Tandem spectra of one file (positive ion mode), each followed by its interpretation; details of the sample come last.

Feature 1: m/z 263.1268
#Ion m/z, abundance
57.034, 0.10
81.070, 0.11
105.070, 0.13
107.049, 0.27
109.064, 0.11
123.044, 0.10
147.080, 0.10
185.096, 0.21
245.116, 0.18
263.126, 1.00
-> The ion is C15H19O4+. It comes off at 214 s.
Peak formulas, by exact mass: 57.034 C3H5O+; 81.070 C6H9+; 105.070 C8H9+; 107.049 C7H7O+; 109.064 C7H9O+; 123.044 C7H7O2+; 147.080 C10H11O+; 185.096 C13H13O+ (loss of C2H6O3); 263.126 C15H19O4+ (precursor)

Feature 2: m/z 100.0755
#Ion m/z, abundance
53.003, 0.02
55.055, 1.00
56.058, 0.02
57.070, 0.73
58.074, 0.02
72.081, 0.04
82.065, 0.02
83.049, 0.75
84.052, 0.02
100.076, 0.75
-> The ion is C5H10NO+. It comes off at 203 s.
Peak formulas, by exact mass: 55.055 C4H7+ (loss of CH3NO); 57.070 C4H9+ (loss of HNCO); 72.081 C4H10N+ (loss of CO); 83.049 C5H7O+ (loss of NH3); 100.076 C5H10NO+ (precursor)

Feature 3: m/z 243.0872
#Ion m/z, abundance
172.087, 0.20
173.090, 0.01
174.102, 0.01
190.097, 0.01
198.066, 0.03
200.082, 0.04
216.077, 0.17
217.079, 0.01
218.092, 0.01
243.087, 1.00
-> Neutral formula C12H10N4O2 ([M+H]+); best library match lumichrome, SMILES Cc1cc2nc3nc(O)nc(O)c3nc2cc1C. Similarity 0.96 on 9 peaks. It comes off at 193 s.
Peak formulas, by exact mass: 172.087 C10H10N3+ (loss of C2HNO2); 198.066 C11H8N3O+ (loss of CH3NO); 200.082 C11H10N3O+ (loss of HNCO); 216.077 C11H10N3O2+ (loss of HCN); 243.087 C12H11N4O2+ (precursor)

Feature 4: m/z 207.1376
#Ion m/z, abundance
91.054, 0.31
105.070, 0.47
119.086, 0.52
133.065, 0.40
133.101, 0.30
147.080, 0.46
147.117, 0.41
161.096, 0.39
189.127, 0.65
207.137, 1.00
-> The ion is C13H19O2+. It comes off at 217 s.
Peak formulas, by exact mass: 91.054 C7H7+; 105.070 C8H9+; 119.086 C9H11+ (loss of C4H8O2); 133.065 C9H9O+ (loss of C4H10O); 133.101 C10H13+ (loss of C3H6O2); 147.080 C10H11O+ (loss of C3H8O); 147.117 C11H15+ (loss of C2H4O2); 161.096 C11H13O+ (loss of C2H6O); 189.127 C13H17O+ (loss of H2O); 207.137 C13H19O2+ (precursor)

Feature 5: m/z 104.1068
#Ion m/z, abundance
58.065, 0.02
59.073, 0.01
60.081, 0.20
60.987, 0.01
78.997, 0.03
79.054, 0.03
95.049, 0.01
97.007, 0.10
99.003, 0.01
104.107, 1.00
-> Best structure, with high confidence: Choline, C[N+](C)(C)CCO (C5H14NO, [M]+). Likely class: Organonitrogen compounds. It comes off at 199 s.
Possible structures for C5H14NO [M]+ (probability): Choline, C[N+](C)(C)CCO 0.94; none of these 0.06
Peak formulas, by exact mass: 58.065 C3H8N+ dimethyliminium; 60.081 C3H10N+ protonated trimethylamine; 104.107 C5H14NO+ (precursor)

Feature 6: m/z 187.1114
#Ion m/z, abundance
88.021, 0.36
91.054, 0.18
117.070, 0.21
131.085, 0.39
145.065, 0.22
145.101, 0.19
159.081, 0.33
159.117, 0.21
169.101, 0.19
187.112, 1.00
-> The ion is C13H15O+. It comes off at 201 s.
Peak formulas, by exact mass: 91.054 C7H7+ (loss of C6H8O); 117.070 C9H9+ (loss of C4H6O); 131.085 C10H11+ (loss of C3H4O); 145.065 C10H9O+ (loss of C3H6); 145.101 C11H13+ (loss of C2H2O); 159.081 C11H11O+ (loss of C2H4); 159.117 C12H15+ (loss of CO); 169.101 C13H13+ (loss of H2O); 187.112 C13H15O+ (precursor)

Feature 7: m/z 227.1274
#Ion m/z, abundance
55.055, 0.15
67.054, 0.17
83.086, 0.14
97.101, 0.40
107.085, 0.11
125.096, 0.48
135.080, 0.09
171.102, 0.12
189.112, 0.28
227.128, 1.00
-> The ion is C12H19O4+. It comes off at 187 s.
Peak formulas, by exact mass: 55.055 C4H7+; 67.054 C5H7+; 83.086 C6H11+; 97.101 C7H13+; 107.085 C8H11+; 125.096 C8H13O+; 135.080 C9H11O+ (loss of C3H8O3); 171.102 C9H15O3+ (loss of C3H4O); 189.112 C9H17O4+ (loss of C3H2); 227.128 C12H19O4+ (precursor)

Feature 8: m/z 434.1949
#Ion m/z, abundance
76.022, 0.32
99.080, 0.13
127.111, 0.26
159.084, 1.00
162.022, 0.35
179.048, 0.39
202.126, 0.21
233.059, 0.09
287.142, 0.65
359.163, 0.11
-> Ion C18H32N3O7S+, likely [M+H]+ of C18H31N3O7S; structure open. It comes off at 195 s.
Possible structures for C18H31N3O7S [M+H]+ (probability): CCCCCC(=O)CCSCC(NC(=O)CCC(N)C(=O)O)C(=O)NCC(=O)O (in silico) 0.21; none of these 0.79
Peak formulas, by exact mass: 76.022 C2H6NS+; 99.080 C6H11O+; 127.111 C8H15O+; 159.084 C8H15OS+; 162.022 C5H8NO3S+; 202.126 C10H20NOS+; 287.142 C13H23N2O3S+; 359.163 C16H27N2O5S+ (loss of C2H5NO2)

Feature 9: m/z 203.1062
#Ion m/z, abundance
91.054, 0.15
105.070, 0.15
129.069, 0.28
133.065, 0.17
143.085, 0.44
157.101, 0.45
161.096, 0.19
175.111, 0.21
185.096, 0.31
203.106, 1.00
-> The ion is C13H15O2+. It comes off at 212 s.
Peak formulas, by exact mass: 91.054 C7H7+; 105.070 C8H9+ (loss of C5H6O2); 129.069 C10H9+ (loss of C3H6O2); 133.065 C9H9O+ (loss of C4H6O); 143.085 C11H11+ (loss of C2H4O2); 157.101 C12H13+ (loss of CH2O2); 161.096 C11H13O+ (loss of C2H2O); 175.111 C12H15O+ (loss of CO); 185.096 C13H13O+ (loss of H2O); 203.106 C13H15O2+ (precursor)

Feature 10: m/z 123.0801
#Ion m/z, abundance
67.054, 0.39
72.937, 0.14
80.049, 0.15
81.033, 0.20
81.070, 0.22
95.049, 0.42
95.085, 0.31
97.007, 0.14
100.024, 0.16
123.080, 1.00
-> The ion is C8H11O+. It comes off at 189 s.
Peak formulas, by exact mass: 67.054 C5H7+ (loss of C3H4O); 81.033 C5H5O+ (loss of C3H6); 81.070 C6H9+ (loss of C2H2O); 95.049 C6H7O+ (loss of C2H4); 95.085 C7H11+ (loss of CO); 123.080 C8H11O+ (precursor)

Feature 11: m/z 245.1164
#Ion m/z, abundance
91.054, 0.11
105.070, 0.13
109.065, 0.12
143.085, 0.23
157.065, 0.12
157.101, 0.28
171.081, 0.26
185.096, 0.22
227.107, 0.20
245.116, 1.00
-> The ion is C15H17O3+. It comes off at 213 s.
Peak formulas, by exact mass: 91.054 C7H7+; 105.070 C8H9+; 109.065 C7H9O+; 143.085 C11H11+; 157.065 C11H9O+ (loss of C4H8O2); 157.101 C12H13+ (loss of C3H4O3); 171.081 C12H11O+ (loss of C3H6O2); 185.096 C13H13O+ (loss of C2H4O2); 227.107 C15H15O2+ (loss of H2O); 245.116 C15H17O3+ (precursor)

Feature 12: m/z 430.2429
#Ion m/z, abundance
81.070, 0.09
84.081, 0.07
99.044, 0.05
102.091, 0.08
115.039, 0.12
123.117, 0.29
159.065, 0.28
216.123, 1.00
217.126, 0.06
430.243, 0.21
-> The ion is C21H36NO8+. Likely class: Carboxylic acids and derivatives. It comes off at 186 s.
Peak formulas, by exact mass: 81.070 C6H9+; 84.081 C5H10N+; 99.044 C5H7O2+; 102.091 C5H12NO+; 115.039 C5H7O3+; 123.117 C9H15+; 159.065 C7H11O4+; 216.123 C10H18NO4+; 430.243 C21H36NO8+ (precursor)

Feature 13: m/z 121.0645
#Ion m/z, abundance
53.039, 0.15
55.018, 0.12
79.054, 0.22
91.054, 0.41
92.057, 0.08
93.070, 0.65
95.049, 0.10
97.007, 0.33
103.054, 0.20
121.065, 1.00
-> The ion is C8H9O+. It comes off at 200 s.
Peak formulas, by exact mass: 53.039 C4H5+ (loss of C4H4O); 55.018 C3H3O+ (loss of C5H6); 79.054 C6H7+ (loss of C2H2O); 91.054 C7H7+ (loss of CH2O); 93.070 C7H9+ (loss of CO); 95.049 C6H7O+ (loss of C2H2); 103.054 C8H7+ (loss of H2O); 121.065 C8H9O+ (precursor)

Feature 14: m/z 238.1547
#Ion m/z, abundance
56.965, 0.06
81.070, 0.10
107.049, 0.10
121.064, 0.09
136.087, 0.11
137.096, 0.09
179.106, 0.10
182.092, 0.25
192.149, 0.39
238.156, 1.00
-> Ion formula probably C12H20N3O2+. It comes off at 183 s.
Peak formulas, by exact mass: 81.070 C6H9+; 107.049 C7H7O+; 121.064 C8H9O+; 136.087 C7H10N3+; 137.096 C9H13O+; 179.106 C11H15O2+ (loss of CH5N3); 182.092 C8H12N3O2+ (loss of C4H8); 192.149 C11H18N3+ (loss of CH2O2); 238.156 C12H20N3O2+ (precursor)

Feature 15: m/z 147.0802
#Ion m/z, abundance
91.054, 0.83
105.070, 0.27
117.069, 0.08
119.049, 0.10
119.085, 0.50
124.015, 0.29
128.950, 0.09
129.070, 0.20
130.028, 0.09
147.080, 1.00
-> The ion is C10H11O+. It comes off at 185 s.
Peak formulas, by exact mass: 91.054 C7H7+ (loss of C3H4O); 105.070 C8H9+ (loss of C2H2O); 117.069 C9H9+ (loss of CH2O); 119.049 C8H7O+ (loss of C2H4); 119.085 C9H11+ (loss of CO); 129.070 C10H9+ (loss of H2O); 147.080 C10H11O+ (precursor)

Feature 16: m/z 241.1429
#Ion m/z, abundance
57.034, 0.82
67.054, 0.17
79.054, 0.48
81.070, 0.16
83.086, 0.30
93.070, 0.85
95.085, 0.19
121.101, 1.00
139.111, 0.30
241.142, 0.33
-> The ion is C13H21O4+. It comes off at 211 s.
Peak formulas, by exact mass: 57.034 C3H5O+; 67.054 C5H7+; 79.054 C6H7+; 81.070 C6H9+; 83.086 C6H11+; 93.070 C7H9+; 95.085 C7H11+; 121.101 C9H13+; 139.111 C9H15O+; 241.142 C13H21O4+ (precursor)

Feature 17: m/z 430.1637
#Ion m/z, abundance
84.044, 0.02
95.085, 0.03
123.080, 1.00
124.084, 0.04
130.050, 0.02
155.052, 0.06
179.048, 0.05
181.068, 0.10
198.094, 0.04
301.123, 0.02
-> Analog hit: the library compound | O=C(O)CNC(=O)C(CS)NC(=O)CCC(NCc1ccco1)C(=O)O | [M+H]+ | delta +42.0470 | +C3H6. 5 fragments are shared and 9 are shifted. Likely C18H27N3O7S, observed as [M+H]+. The formula is firmer than the structure. It comes off at 198 s.
Peak formulas, by exact mass: 84.044 C4H6NO+; 95.085 C7H11+; 123.080 C8H11O+; 130.050 C5H8NO3+; 155.052 C8H11OS+; 181.068 C10H13OS+; 198.094 C10H16NOS+

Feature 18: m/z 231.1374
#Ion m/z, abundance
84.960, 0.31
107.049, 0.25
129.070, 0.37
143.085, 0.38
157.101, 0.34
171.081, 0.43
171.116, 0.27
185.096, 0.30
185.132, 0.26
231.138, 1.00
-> The ion is C15H19O2+. It comes off at 208 s.
Peak formulas, by exact mass: 107.049 C7H7O+; 129.070 C10H9+; 143.085 C11H11+ (loss of C4H8O2); 157.101 C12H13+ (loss of C3H6O2); 171.081 C12H11O+ (loss of C3H8O); 171.116 C13H15+ (loss of C2H4O2); 185.096 C13H13O+ (loss of C2H6O); 185.132 C14H17+ (loss of CH2O2); 231.138 C15H19O2+ (precursor)

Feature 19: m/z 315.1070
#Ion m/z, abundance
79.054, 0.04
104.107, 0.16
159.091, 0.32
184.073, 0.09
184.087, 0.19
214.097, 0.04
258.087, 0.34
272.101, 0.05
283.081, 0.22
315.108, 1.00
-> Ion C15H15N4O4+, likely [M+H]+ of C15H14N4O4; structure open. Likely class: Pteridines and derivatives. It comes off at 188 s.
Peak formulas, by exact mass: 79.054 C6H7+; 159.091 C10H11N2+; 184.073 C9H12O4+•; 184.087 C11H10N3+; 214.097 C12H12N3O+; 258.087 C13H12N3O3+ (loss of C2H3NO); 283.081 C14H11N4O3+ (loss of CH4O); 315.108 C15H15N4O4+ (precursor)

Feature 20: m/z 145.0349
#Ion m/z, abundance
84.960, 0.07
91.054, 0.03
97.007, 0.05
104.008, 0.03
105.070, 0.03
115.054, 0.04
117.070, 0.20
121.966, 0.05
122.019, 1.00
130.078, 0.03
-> Unassigned. It comes off at 206 s.

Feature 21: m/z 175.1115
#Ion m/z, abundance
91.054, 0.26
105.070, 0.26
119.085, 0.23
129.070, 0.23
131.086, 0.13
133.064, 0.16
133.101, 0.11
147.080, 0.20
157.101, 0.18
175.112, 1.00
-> The ion is C12H15O+. It comes off at 218 s.
Peak formulas, by exact mass: 91.054 C7H7+ (loss of C5H8O); 105.070 C8H9+ (loss of C4H6O); 119.085 C9H11+ (loss of C3H4O); 129.070 C10H9+ (loss of C2H6O); 131.086 C10H11+ (loss of C2H4O); 133.064 C9H9O+ (loss of C3H6); 133.101 C10H13+ (loss of C2H2O); 147.080 C10H11O+ (loss of C2H4); 157.101 C12H13+ (loss of H2O); 175.112 C12H15O+ (precursor)

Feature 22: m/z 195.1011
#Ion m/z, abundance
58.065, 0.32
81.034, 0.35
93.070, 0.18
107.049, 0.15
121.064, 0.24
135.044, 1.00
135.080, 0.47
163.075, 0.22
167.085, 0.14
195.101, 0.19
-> The ion is C11H15O3+. It comes off at 189 s.
Peak formulas, by exact mass: 81.034 C5H5O+; 93.070 C7H9+; 107.049 C7H7O+ (loss of C4H8O2); 121.064 C8H9O+ (loss of C3H6O2); 135.044 C8H7O2+ (loss of C3H8O); 135.080 C9H11O+ (loss of C2H4O2); 163.075 C10H11O2+ (loss of CH4O); 195.101 C11H15O3+ (precursor)

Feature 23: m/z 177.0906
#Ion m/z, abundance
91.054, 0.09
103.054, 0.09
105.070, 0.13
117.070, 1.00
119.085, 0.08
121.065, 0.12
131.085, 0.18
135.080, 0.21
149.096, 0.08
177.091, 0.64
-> The ion is C11H13O2+. It comes off at 198 s.
Peak formulas, by exact mass: 91.054 C7H7+ (loss of C4H6O2); 103.054 C8H7+ (loss of C3H6O2); 105.070 C8H9+ (loss of C3H4O2); 117.070 C9H9+ (loss of C2H4O2); 119.085 C9H11+ (loss of C2H2O2); 121.065 C8H9O+ (loss of C3H4O); 131.085 C10H11+ (loss of CH2O2); 135.080 C9H11O+ (loss of C2H2O); 149.096 C10H13O+ (loss of CO); 177.091 C11H13O2+ (precursor)

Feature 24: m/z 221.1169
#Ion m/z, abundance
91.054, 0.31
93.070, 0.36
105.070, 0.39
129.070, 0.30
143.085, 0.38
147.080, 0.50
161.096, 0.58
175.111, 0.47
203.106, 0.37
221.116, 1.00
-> The ion is C13H17O3+. It comes off at 214 s.
Peak formulas, by exact mass: 91.054 C7H7+; 93.070 C7H9+; 105.070 C8H9+; 129.070 C10H9+ (loss of C3H8O3); 143.085 C11H11+ (loss of C2H6O3); 147.080 C10H11O+ (loss of C3H6O2); 161.096 C11H13O+ (loss of C2H4O2); 175.111 C12H15O+ (loss of CH2O2); 203.106 C13H15O2+ (loss of H2O); 221.116 C13H17O3+ (precursor)

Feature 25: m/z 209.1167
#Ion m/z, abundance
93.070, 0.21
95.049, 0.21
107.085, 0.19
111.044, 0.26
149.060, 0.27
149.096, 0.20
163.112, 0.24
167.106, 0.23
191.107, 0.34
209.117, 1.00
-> The ion is C12H17O3+. It comes off at 211 s.
Peak formulas, by exact mass: 93.070 C7H9+; 95.049 C6H7O+; 107.085 C8H11+; 111.044 C6H7O2+ (loss of C6H10O); 149.060 C9H9O2+ (loss of C3H8O); 149.096 C10H13O+ (loss of C2H4O2); 163.112 C11H15O+ (loss of CH2O2); 167.106 C10H15O2+ (loss of C2H2O); 191.107 C12H15O2+ (loss of H2O); 209.117 C12H17O3+ (precursor)

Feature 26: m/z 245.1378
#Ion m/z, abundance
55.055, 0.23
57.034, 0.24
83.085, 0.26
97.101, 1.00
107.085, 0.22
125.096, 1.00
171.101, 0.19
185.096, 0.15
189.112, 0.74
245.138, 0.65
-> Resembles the [M+H]+ spectrum of Diethyl 2-methyl-3-oxosuccinate (CCOC(=O)C(=O)C(C)C(=O)OCC, m/z 203.0914); the precursor differs by +C3H6. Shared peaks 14, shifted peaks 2. Ion C12H21O5+, neutral C12H20O5. The scaffold is a hypothesis. It comes off at 187 s.
Peak formulas, by exact mass: 55.055 C4H7+; 57.034 C3H5O+; 83.085 C6H11+; 97.101 C7H13+; 107.085 C8H11+; 125.096 C8H13O+; 171.101 C9H15O3+ (loss of C3H6O2); 189.112 C9H17O4+ (loss of C3H4O); 245.138 C12H21O5+ (precursor)

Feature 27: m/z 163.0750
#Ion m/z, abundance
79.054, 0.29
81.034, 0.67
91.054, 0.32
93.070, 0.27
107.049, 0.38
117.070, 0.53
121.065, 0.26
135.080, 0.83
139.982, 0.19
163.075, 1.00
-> The ion is C10H11O2+. It comes off at 189 s.
Peak formulas, by exact mass: 79.054 C6H7+ (loss of C4H4O2); 81.034 C5H5O+ (loss of C5H6O); 91.054 C7H7+ (loss of C3H4O2); 93.070 C7H9+ (loss of C3H2O2); 107.049 C7H7O+ (loss of C3H4O); 117.070 C9H9+ (loss of CH2O2); 121.065 C8H9O+ (loss of C2H2O); 135.080 C9H11O+ (loss of CO); 163.075 C10H11O2+ (precursor)

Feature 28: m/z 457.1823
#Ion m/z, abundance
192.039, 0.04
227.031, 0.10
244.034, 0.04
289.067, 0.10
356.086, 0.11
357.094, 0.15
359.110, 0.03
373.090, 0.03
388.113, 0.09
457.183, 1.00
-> Ion C23H30NaO8+, likely [M+Na]+ of C23H30O8; structure open. It comes off at 209 s.
Peak formulas, by exact mass: 192.039 C8H9NaO4+•; 227.031 C11H8NaO4+; 244.034 C11H9NaO5+•; 289.067 C13H14NaO6+; 356.086 C17H17NaO7+•; 357.094 C17H18NaO7+; 359.110 C17H20NaO7+ (loss of C6H10O); 373.090 C17H18NaO8+ (loss of C6H12); 388.113 C18H21NaO8+•; 457.183 C23H30NaO8+ (precursor)

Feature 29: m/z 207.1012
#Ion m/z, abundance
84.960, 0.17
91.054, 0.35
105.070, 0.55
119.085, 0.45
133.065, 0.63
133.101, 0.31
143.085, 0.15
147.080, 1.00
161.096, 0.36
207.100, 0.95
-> The ion is C12H15O3+. It comes off at 212 s.
Peak formulas, by exact mass: 91.054 C7H7+; 105.070 C8H9+; 119.085 C9H11+ (loss of C3H4O3); 133.065 C9H9O+ (loss of C3H6O2); 133.101 C10H13+ (loss of C2H2O3); 143.085 C11H11+ (loss of CH2O2 + H2O); 147.080 C10H11O+ (loss of C2H4O2); 161.096 C11H13O+ (loss of CH2O2); 207.100 C12H15O3+ (precursor)

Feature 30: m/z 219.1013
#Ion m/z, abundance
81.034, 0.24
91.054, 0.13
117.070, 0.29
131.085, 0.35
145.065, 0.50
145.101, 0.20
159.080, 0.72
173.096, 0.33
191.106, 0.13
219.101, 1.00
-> The ion is C13H15O3+. It comes off at 183 s.
Peak formulas, by exact mass: 81.034 C5H5O+; 91.054 C7H7+; 117.070 C9H9+; 131.085 C10H11+ (loss of C3H4O3); 145.065 C10H9O+ (loss of C3H6O2); 145.101 C11H13+ (loss of C2H2O3); 159.080 C11H11O+ (loss of C2H4O2); 173.096 C12H13O+ (loss of CH2O2); 191.106 C12H15O2+ (loss of CO); 219.101 C13H15O3+ (precursor)

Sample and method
Sample origin: Mus musculus
Acquired on: Q Exactive
Preparation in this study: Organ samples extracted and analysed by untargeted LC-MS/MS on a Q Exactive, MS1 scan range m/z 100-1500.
Sex: female
Material: heart
Project: ABX 3D Mouse Plates 22-28
Keywords: 3DMouse
MassIVE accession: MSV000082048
